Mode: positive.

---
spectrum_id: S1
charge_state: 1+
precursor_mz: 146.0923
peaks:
- [80.050, 62]
- [82.065, 92]
- [86.060, 342, "C4H8NO+ loss of CH4N2O"]
- [86.096, 59]
- [87.044, 999, "C4H7O2+ loss of CH5N3"]
- [98.060, 168]
- [100.076, 44]
- [104.071, 168, "C4H10NO2+ loss of CH2N2"]
- [110.060, 50]
- [111.055, 61, "C5H7N2O+ loss of H2O + NH3"]
- [128.070, 219]
- [128.081, 127, "C5H10N3O+ loss of H2O"]
- [129.066, 36, "C5H9N2O2+ loss of NH3"]
- [146.092, 957, "precursor"]
Result: Level 3: C5H11N3O2 | [M+H]+ | 4-guanidinobutanoic acid or isomer | N=C(N)NCCCC(=O)O. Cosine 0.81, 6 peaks. RT = 0.3 min

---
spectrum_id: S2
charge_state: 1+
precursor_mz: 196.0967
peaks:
- [87.044, 38]
- [110.060, 57, "C6H8NO+ loss of C4H6O2"]
- [124.039, 252, "C6H6NO2+ loss of C4H8O"]
- [150.091, 34]
- [152.057, 30]
- [152.071, 41, "C8H10NO2+ loss of C2H4O"]
- [168.065, 965, "C8H10NO3+ loss of C2H4"]
- [173.012, 23]
- [178.086, 82, "C10H12NO2+ loss of H2O"]
- [191.022, 20]
- [196.097, 999, "precursor"]
Result: Ion C10H14NO3+, likely [M]+ of C10H14NO3; structure open. RT = 0.4 min.
Ranked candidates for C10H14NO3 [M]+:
  CCOC(=O)c1ccc[n+](CCO)c1 (in silico), p=0.17
  CCOC(=O)c1cc[n+](CCO)cc1 (in silico), p=0.04
  something else, p=0.79

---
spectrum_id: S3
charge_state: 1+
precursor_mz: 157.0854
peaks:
- [83.049, 94, "C5H7O+ loss of C3H6O2"]
- [83.086, 100, "C6H11+ loss of C2H2O3"]
- [87.044, 65, "C4H7O2+ loss of C4H6O"]
- [93.070, 111, "C7H9+ loss of CH2O2 + H2O"]
- [95.049, 50, "C6H7O+ loss of C2H6O2"]
- [97.028, 209, "C5H5O2+ loss of C3H8O"]
- [97.065, 999, "C6H9O+ loss of C2H4O2"]
- [111.044, 138, "C6H7O2+ loss of C2H6O"]
- [111.080, 811, "C7H11O+ loss of CH2O2"]
- [115.086, 55]
- [125.023, 206]
- [128.986, 60]
- [129.091, 41, "C7H13O2+ loss of CO"]
- [131.055, 46]
- [133.016, 78]
- [139.039, 86]
- [139.075, 741, "C8H11O2+ loss of H2O"]
- [157.085, 266, "precursor"]
Result: Ion C8H13O3+, likely [M+H]+ of C8H12O3; structure open. RT = 0.4 min

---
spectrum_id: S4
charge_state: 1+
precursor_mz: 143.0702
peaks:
- [79.054, 115, "C6H7+ loss of CH2O2 + H2O"]
- [81.070, 57, "C6H9+ loss of CH2O3"]
- [83.049, 87, "C5H7O+ loss of C2H4O2"]
- [85.065, 38]
- [95.049, 21]
- [97.029, 32]
- [97.065, 999, "C6H9O+ loss of CH2O2"]
- [97.101, 23]
- [99.044, 24]
- [101.008, 97]
- [101.023, 25]
- [107.085, 30]
- [115.075, 51, "C6H11O2+ loss of CO"]
- [119.019, 209]
- [125.023, 52]
- [125.060, 270, "C7H9O2+ loss of H2O"]
- [125.096, 33]
- [143.070, 148, "precursor"]
Result: Ion formula C7H11O3+; adduct and structure open. RT = 0.4 min

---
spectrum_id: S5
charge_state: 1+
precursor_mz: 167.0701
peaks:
- [79.054, 71, "C6H7+ loss of C3H4O3"]
- [81.070, 57, "C6H9+ loss of C3H2O3"]
- [91.054, 35, "C7H7+ loss of C2H4O3"]
- [93.070, 66, "C7H9+ loss of C2H2O3"]
- [107.049, 65, "C7H7O+ loss of C2H4O2"]
- [107.085, 109]
- [109.065, 139, "C7H9O+ loss of C2H2O2"]
- [121.065, 106, "C8H9O+ loss of CH2O2"]
- [121.084, 50]
- [121.101, 44]
- [123.044, 86, "C7H7O2+ loss of C2H4O"]
- [123.080, 37]
- [125.060, 94, "C7H9O2+ loss of C2H2O"]
- [125.096, 79]
- [139.075, 46, "C8H11O2+ loss of CO"]
- [149.060, 62, "C9H9O2+ loss of H2O"]
- [149.096, 88]
- [167.070, 999, "precursor"]
Result: Ion formula C9H11O3+; adduct and structure open. RT = 0.5 min

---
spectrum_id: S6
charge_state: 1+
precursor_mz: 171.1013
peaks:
- [79.054, 337, "C6H7+ loss of C3H8O3"]
- [81.034, 530, "C5H5O+ loss of C4H10O2"]
- [81.070, 320, "C6H9+ loss of C3H6O3"]
- [83.049, 285, "C5H7O+ loss of C4H8O2"]
- [83.085, 257, "C6H11+ loss of C3H4O3"]
- [95.049, 638, "C6H7O+ loss of C3H8O2"]
- [97.065, 326, "C6H9O+ loss of C3H6O2"]
- [97.101, 443, "C7H13+ loss of C2H2O3"]
- [107.086, 576, "C8H11+ loss of CH2O2 + H2O"]
- [109.065, 681, "C7H9O+ loss of C2H6O2"]
- [111.044, 494, "C6H7O2+ loss of C3H8O"]
- [111.080, 532, "C7H11O+ loss of C2H4O2"]
- [125.060, 620, "C7H9O2+ loss of C2H6O"]
- [125.096, 966]
- [139.039, 285]
- [143.106, 999, "C8H15O2+ loss of CO"]
- [153.091, 639, "C9H13O2+ loss of H2O"]
- [171.101, 459, "precursor"]
Result: Ion formula C9H15O3+; adduct and structure open. RT = 0.5 min

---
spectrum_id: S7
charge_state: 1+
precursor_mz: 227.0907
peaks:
- [91.054, 28]
- [93.070, 30]
- [99.044, 25]
- [103.054, 39]
- [107.049, 40, "C7H7O+ loss of C4H8O4"]
- [121.065, 97, "C8H9O+ loss of C3H6O4"]
- [125.096, 29]
- [131.049, 55, "C9H7O+ loss of C2H8O4"]
- [137.060, 69, "C8H9O2+ loss of C3H6O3"]
- [140.046, 39]
- [149.060, 163, "C9H9O2+ loss of C2H6O3"]
- [155.070, 26]
- [159.044, 45, "C10H7O2+ loss of CH8O3"]
- [167.070, 999, "C9H11O3+ loss of C2H4O2"]
- [177.054, 275, "C10H9O3+ loss of CH6O2"]
- [181.049, 38]
- [209.079, 65]
- [227.088, 75]
Result: Ion C11H15O5+, likely [M+H]+ of C11H14O5; structure open. RT = 0.5 min

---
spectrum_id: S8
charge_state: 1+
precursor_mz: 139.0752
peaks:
- [79.054, 168, "C6H7+ loss of C2H4O2"]
- [81.070, 63, "C6H9+ loss of C2H2O2"]
- [83.049, 255, "C5H7O+ loss of C3H4O"]
- [83.086, 97, "C6H11+ loss of C2O2"]
- [91.054, 154, "C7H7+ loss of CH4O2"]
- [93.070, 593, "C7H9+ loss of CH2O2"]
- [95.049, 245, "C6H7O+ loss of C2H4O"]
- [95.085, 74, "C7H11+ loss of CO2"]
- [97.028, 50, "C5H5O2+ loss of C3H6"]
- [97.065, 918, "C6H9O+ loss of C2H2O"]
- [103.054, 23]
- [109.065, 49, "C7H9O+ loss of CH2O"]
- [111.044, 162, "C6H7O2+ loss of C2H4"]
- [111.080, 669, "C7H11O+ loss of CO"]
- [121.039, 112]
- [121.065, 298, "C8H9O+ loss of H2O"]
- [121.101, 32]
- [139.075, 999, "precursor"]
Result: Ion formula C8H11O2+; adduct and structure open. RT = 0.5 min

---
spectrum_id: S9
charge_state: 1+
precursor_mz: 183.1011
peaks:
- [81.070, 125, "C6H9+ loss of C4H6O3"]
- [93.070, 131, "C7H9+ loss of C3H6O3"]
- [95.049, 999, "C6H7O+ loss of C4H8O2"]
- [95.085, 209, "C7H11+ loss of C3H4O3"]
- [97.065, 190, "C6H9O+ loss of C4H6O2"]
- [99.044, 282, "C5H7O2+ loss of C5H8O"]
- [109.065, 297, "C7H9O+ loss of C3H6O2"]
- [119.085, 165, "C9H11+ loss of CH2O2 + H2O"]
- [122.071, 153]
- [123.044, 359, "C7H7O2+ loss of C3H8O"]
- [123.080, 566]
- [125.060, 221, "C7H9O2+ loss of C3H6O"]
- [137.060, 323, "C8H9O2+ loss of C2H6O"]
- [137.096, 238, "C9H13O+ loss of CH2O2"]
- [147.080, 168, "C10H11O+ loss of 2 H2O"]
- [155.070, 128, "C8H11O3+ loss of C2H4"]
- [165.091, 422, "C10H13O2+ loss of H2O"]
- [183.101, 554, "precursor"]
Result: Ion C10H15O3+, likely [M+H]+ of C10H14O3; structure open. RT = 0.5 min

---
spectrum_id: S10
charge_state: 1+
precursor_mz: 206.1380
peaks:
- [76.076, 999, "C3H10NO+ loss of C6H10O3"]
- [84.044, 55, "C4H6NO+ loss of C5H14O3"]
- [85.065, 56, "C5H9O+ loss of C4H11NO3"]
- [86.060, 40, "C4H8NO+ loss of C5H12O3"]
- [87.044, 92]
- [95.049, 68, "C6H7O+ loss of C3H13NO3"]
- [102.055, 456, "C4H8NO2+ loss of C5H12O2"]
- [103.075, 67, "C5H11O2+ loss of C4H9NO2"]
- [115.075, 51]
- [116.070, 53]
- [132.065, 896]
- [160.112, 65]
- [170.117, 224, "C9H16NO2+ loss of 2 H2O"]
- [178.072, 34]
- [188.092, 47]
- [188.107, 118]
- [188.128, 440, "C9H18NO3+ loss of H2O"]
- [206.138, 762, "precursor"]
Result: Formula C9H19NO4, ion [M+H]+. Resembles Dexpanthenol (CC(C)(CO)C(O)C(=O)NCCCO) but not peak for peak; possibly an isomer. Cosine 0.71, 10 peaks. RT = 0.5 min

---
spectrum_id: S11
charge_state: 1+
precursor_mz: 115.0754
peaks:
- [79.054, 78, "C6H7+ loss of 2 H2O"]
- [83.013, 56]
- [83.049, 22]
- [85.028, 36]
- [85.065, 31]
- [87.008, 47]
- [87.044, 198, "C4H7O2+ loss of C2H4"]
- [90.948, 92]
- [91.948, 82]
- [97.029, 182]
- [97.065, 999, "C6H9O+ loss of H2O"]
- [98.060, 174]
- [115.075, 336, "precursor"]
Result: Ion C6H11O2+, likely [M+H]+ of C6H10O2; structure open. RT = 0.6 min.
Ranked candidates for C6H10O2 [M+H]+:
  3-hexenoic acid, CCC=CCC(=O)O, p=0.07
  Adipaldehyde, O=CCCCCC=O, p=0.06
  4-methyl-2-oxopentanal, CC(C)CC(=O)C=O, p=0.05
  2,3-hexanedione, CCCC(=O)C(C)=O, p=0.05
  Hexane-2,5-dione, CC(=O)CCC(C)=O, p=0.04
  something else, p=0.73

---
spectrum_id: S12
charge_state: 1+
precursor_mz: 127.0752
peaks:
- [79.054, 184, "C6H7+ loss of CH4O2"]
- [81.034, 198, "C5H5O+ loss of C2H6O"]
- [81.070, 632, "C6H9+ loss of CH2O2"]
- [83.049, 241, "C5H7O+ loss of C2H4O"]
- [85.028, 999, "C4H5O2+ loss of C3H6"]
- [85.065, 139, "C5H9O+ loss of C2H2O"]
- [99.080, 36]
- [109.028, 143]
- [109.065, 180, "C7H9O+ loss of H2O"]
- [127.075, 417, "precursor"]
Result: Ion formula C7H11O2+; adduct and structure open. RT = 0.6 min

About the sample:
Study organism: Homo sapiens
MS platform: Q Exactive
Study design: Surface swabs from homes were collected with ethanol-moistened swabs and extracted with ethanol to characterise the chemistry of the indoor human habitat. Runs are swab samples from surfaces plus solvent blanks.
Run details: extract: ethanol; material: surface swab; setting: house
Dataset: Homechem LCMS data
MassIVE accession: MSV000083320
